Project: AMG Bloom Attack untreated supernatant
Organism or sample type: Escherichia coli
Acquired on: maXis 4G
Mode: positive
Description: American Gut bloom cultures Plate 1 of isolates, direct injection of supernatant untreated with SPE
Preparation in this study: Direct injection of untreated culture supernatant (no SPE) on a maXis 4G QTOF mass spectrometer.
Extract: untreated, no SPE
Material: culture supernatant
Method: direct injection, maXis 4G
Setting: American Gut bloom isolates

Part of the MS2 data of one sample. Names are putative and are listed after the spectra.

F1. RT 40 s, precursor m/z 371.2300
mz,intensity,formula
84.0456,8,C4H6NO+
84.0812,18,C5H10N+
86.0970,17,C5H12N+
102.0550,1,C4H8NO2+
110.0598,2,C6H8NO+
116.0741,1,
120.0805,2,C8H10N+
126.0924,3,C7H12NO+
127.0878,2,C6H11N2O+
129.0666,6,C5H9N2O2+
129.1023,14,C6H13N2O+
130.0869,11,C6H12NO2+
134.0618,1,
140.0833,1,C6H10N3O+
147.0778,6,C5H11N2O3+
147.1142,17,C6H15N2O2+
154.0879,2,C8H12NO2+
155.0813,2,C7H11N2O2+
159.1145,3,C7H15N2O2+
169.1345,1,C9H17N2O+
183.1170,1,C14H15+
187.1086,8,C8H15N2O3+
197.1291,14,C10H17N2O2+
199.1783,2,
201.1257,2,C12H15N3+•
213.1238,1,C10H17N2O3+
215.1408,4,C10H19N2O3+
217.1198,5,C9H17N2O4+
225.1244,2,C11H17N2O3+
235.1169,1,
260.1582,1,
260.2022,1,
270.1429,1,
355.1904,2,
369.1505,2,
371.2303,100,precursor
F2. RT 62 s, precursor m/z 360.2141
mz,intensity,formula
84.0437,9,C4H6NO+
84.0816,4,C5H10N+
86.0970,100,C5H12N+
110.0720,7,C5H8N3+
114.0902,5,
116.0710,16,C5H10NO2+
129.1029,6,C6H13N2O+
132.1016,5,C6H14NO2+
156.0826,6,
164.1060,4,
184.0983,6,C9H14NO3+
199.1815,93,C11H23N2O+
200.1828,5,
210.1124,8,C11H16NO3+
212.0947,6,
227.1065,4,C15H15O2+
227.1767,34,C12H23N2O2+
228.1817,6,
231.0987,9,C9H15N2O5+
247.1316,28,C13H17N3O2+•
289.1651,10,C14H25O6+
358.2217,5,
F3. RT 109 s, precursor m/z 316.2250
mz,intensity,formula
84.0450,8,C4H6NO+
84.0812,18,C5H10N+
86.0966,55,C5H12N+
102.0557,11,C4H8NO2+
116.0700,16,
118.0835,5,
120.0815,5,C8H10N+
128.1066,10,C7H14NO+
129.1038,12,
130.0496,5,C5H8NO3+
130.0643,7,
136.0761,10,C8H10NO+
142.0860,22,C7H12NO2+
148.0628,18,C8H8N2O+•
171.1511,38,
172.1536,8,
173.1298,100,C8H17N2O2+
174.1370,6,
199.1143,4,
199.1448,34,C10H19N2O2+
199.1833,27,
200.1502,5,
200.1863,9,
201.1253,44,C9H17N2O3+
203.1412,8,
217.1564,12,C10H21N2O3+
227.1205,11,
227.1768,6,C12H23N2O2+
228.1765,4,
244.1672,26,C11H22N3O3+
255.1111,8,
286.1674,30,
300.1702,8,
F4. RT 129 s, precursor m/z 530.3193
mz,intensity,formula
86.0967,54,C5H12N+
118.0863,5,C5H12NO2+
129.1032,6,C6H13N2O+
171.1135,20,C8H15N2O2+
175.1082,17,C7H15N2O3+
203.1039,27,C8H15N2O4+
288.1931,100,C13H26N3O4+
289.1959,13,
F5. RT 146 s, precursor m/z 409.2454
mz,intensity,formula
83.0611,23,C4H7N2+
86.0965,21,C5H12N+
98.0972,4,C6H12N+
110.0717,4,C5H8N3+
112.1136,5,
139.1233,81,C8H15N2+
140.1261,7,
141.1392,5,C8H17N2+
153.1034,20,C8H13N2O+
167.1188,47,C9H15N2O+
169.1337,10,C9H17N2O+
181.0978,5,C9H13N2O2+
195.1137,100,C10H15N2O2+
196.1175,10,
197.1285,16,C10H17N2O2+
199.1797,11,
212.1291,4,C11H18NO3+
215.1404,63,C10H19N2O3+
216.1410,8,
217.1205,6,C9H17N2O4+
244.1311,15,C10H18N3O4+
298.1771,26,C14H24N3O4+
311.1985,4,C16H27N2O4+
312.1943,4,
F6. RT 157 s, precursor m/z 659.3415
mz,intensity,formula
86.0976,2,C5H12N+
110.0724,2,C5H8N3+
120.0809,12,C8H10N+
141.1024,17,C7H13N2O+
169.0980,15,C8H13N2O2+
170.1045,2,C6H12N5O+
183.1143,3,C9H15N2O2+
183.1506,3,C10H19N2O+
199.1090,15,C9H15N2O3+
200.1086,2,C13H14NO+
211.1436,3,
215.1401,3,C10H19N2O3+
217.1349,8,C13H17N2O+
226.1179,2,
227.1051,13,C11H11N6+
228.1056,2,
229.1200,9,
229.1545,4,C11H21N2O3+
230.1201,2,
244.1299,7,C10H18N3O4+
245.1183,5,C15H17O3+
247.1313,3,
269.1095,2,
298.1554,4,C17H20N3O2+
316.1655,5,
326.1699,3,
341.1842,8,C15H25N4O5+
342.1841,2,
344.1828,47,C15H26N3O6+
345.1862,8,
489.2364,3,C24H33N4O7+
491.2502,10,
492.2550,3,
542.2578,3,
588.3010,2,
659.3411,100,precursor
F7. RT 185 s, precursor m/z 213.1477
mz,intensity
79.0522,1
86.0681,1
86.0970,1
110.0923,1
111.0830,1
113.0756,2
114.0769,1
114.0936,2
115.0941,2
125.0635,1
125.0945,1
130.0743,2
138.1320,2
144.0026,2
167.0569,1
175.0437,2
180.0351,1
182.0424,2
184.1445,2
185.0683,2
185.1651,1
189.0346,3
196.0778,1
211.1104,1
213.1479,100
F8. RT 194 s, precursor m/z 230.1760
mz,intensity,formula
86.0964,81,C5H12N+
87.1013,5,
99.0802,27,C6H11O+
118.0868,5,C5H12NO2+
132.1031,100,C6H14NO2+
133.1055,5,
184.1684,5,
F9. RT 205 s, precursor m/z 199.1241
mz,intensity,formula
74.9326,1,
83.0862,1,C6H11+
86.0978,1,
91.0516,2,
97.1051,1,
107.0430,1,
108.0687,14,C6H8N2+•
119.0644,1,
121.0764,3,C7H9N2+
126.0912,1,
128.0327,1,
139.0947,2,
143.0715,1,
144.0822,2,C10H10N+
155.0727,1,
156.0823,2,C11H10N+
156.1031,1,
167.0863,2,
168.0589,1,
169.0435,1,
172.1014,2,
174.9789,3,
175.0492,1,
176.9742,1,
181.1519,1,
183.0970,2,
184.1020,1,
197.1036,1,
197.1253,1,
199.1250,100,precursor

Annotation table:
F1 (371.2300): The ion is C17H31N4O5+. Class: Polypeptides. Confidence 1.00.
Possible structures (probability): Pyroglutamylisoleucyllysine, CCC(C)C(NC(=O)C1CCC(=O)N1)C(=O)NC(CCCCN)C(=O)O as [M+H]+, p=21% | PyroGlu-Leu-Lys, CC(C)CC(NC(=O)C1CCC(=O)N1)C(=O)NC(CCCCN)C(=O)O as [M+H]+, p=7% | glutamylisoleucyllysine, CCC(C)C(NC(=O)C(N)CCC(=O)O)C(=O)NC(CCCCN)C(=O)O as [M+H-H2O]+, p=4% | glutamylleucyllysine, CC(C)CC(NC(=O)C(N)CCC(=O)O)C(=O)NC(CCCCN)C(=O)O as [M+H-H2O]+, p=4% | not listed, p=64%
F2 (360.2141): Likely formula C16H29N3O6 ([M+H]+, ion C16H30N3O6+). Confidence 0.91.
Possible structures for C16H29N3O6 [M+H]+ (probability): Leu-Leu-Asp, CC(C)CC(N)C(=O)NC(CC(C)C)C(=O)NC(CC(=O)O)C(=O)O, p=11% | Ile-Ile-Asp, CCC(C)C(N)C(=O)NC(C(=O)NC(CC(=O)O)C(=O)O)C(C)CC, p=10% | Leu-Ile-Asp, CCC(C)C(NC(=O)C(N)CC(C)C)C(=O)NC(CC(=O)O)C(=O)O, p=10% | Ile-Leu-Asp, CCC(C)C(N)C(=O)NC(CC(C)C)C(=O)NC(CC(=O)O)C(=O)O, p=10% | not listed, p=59%
F3 (316.2250): Likely formula C15H29N3O4 ([M+H]+, ion C15H30N3O4+). Confidence 0.97.
F4 (530.3193): Likely formula C24H43N5O8 ([M+H]+, ion C24H44N5O8+). Confidence 0.97.
F5 (409.2454): Likely formula C20H32N4O5 ([M+H]+, ion C20H33N4O5+). Class: Carboxylic acids and derivatives. Confidence 0.96.
Possible structures for C20H32N4O5 [M+H]+ (probability): CC(C)C(NC(=O)C1CCCN1C(=O)C1CCCN1C(=O)C1CCCN1)C(=O)O (in silico), p=7% | CC(C)C(NC(=O)C1CCCN1C(=O)C1CCCN1)C(=O)N1CCCC1C(=O)O (in silico), p=5% | not listed, p=88%
F6 (659.3415): Likely formula C32H46N6O9 ([M+H]+, ion C32H47N6O9+). Class: Carboxylic acids and derivatives. Confidence 0.96.
Possible structures for C32H46N6O9 [M+H]+ (probability): CC(N)C(=O)N1CCCC1C(=O)NC(Cc1ccccc1)C(=O)N1CCCC1C(=O)NC(CCC(=O)O)C(=O)NC(C(=O)O)C(C)C (in silico), p=23% | not listed, p=77%
F7 (213.1477): Not annotated.
F8 (230.1760): Likely formula C12H23NO3 ([M+H]+, ion C12H24NO3+). Class: Carboxylic acids and derivatives.
F9 (199.1241): Likely formula C13H14N2 ([M+H]+, ion C13H15N2+). Confidence 0.94.
Possible structures for C13H14N2 [M+H]+ (probability): 2-methyl-3-(2-phenylethyl)pyrazine, Cc1nccnc1CCc1ccccc1, p=14% | not listed, p=86%
